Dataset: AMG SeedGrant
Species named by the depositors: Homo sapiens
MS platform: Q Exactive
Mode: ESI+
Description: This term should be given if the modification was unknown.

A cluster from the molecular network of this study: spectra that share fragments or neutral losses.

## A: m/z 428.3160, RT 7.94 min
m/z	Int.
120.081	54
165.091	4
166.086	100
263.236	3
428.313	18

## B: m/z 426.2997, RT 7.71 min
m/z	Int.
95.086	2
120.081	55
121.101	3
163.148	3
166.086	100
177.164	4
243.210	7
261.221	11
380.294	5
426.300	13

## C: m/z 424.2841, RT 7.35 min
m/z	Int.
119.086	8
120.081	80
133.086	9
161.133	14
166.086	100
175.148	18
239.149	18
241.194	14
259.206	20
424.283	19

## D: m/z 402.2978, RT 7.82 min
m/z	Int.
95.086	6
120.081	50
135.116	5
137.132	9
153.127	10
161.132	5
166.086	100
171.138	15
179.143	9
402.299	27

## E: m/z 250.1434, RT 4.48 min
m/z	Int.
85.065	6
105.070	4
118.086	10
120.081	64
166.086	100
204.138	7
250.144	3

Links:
A = B +H2 (2.016)
B = C +H2 (2.016)
B = E +C13H20 (176.156)
B = D +C2 (24.002)

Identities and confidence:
B: Characteristic ions: 120.081 phenylalanine immonium. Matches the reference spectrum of FA 18:3 amide of phenylalanine: C27H39NO3, ion [M+H]+.
A: Fragments: 263.236 C18H31O+, 166.086 C9H12NO2+, 120.081 C8H10N+. [M+H]+ of FA 18:2 amide of phenylalanine, C27H41NO3; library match, given at the level the spectrum supports.
C: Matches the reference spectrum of FA 18:4 amide of phenylalanine: C27H37NO3, ion [M+H]+.
E: C14H19NO3, seen as [M+H]+. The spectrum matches 2-pentanamido-3-phenylpropanoic acid, c1ccccc1CC(NC(=O)CCCC)C(=O)O (MSI level 2).
D: Level 3: C25H39NO3 | [M+H]+ | FA 16:1 amide of phenylalanine or isomer.
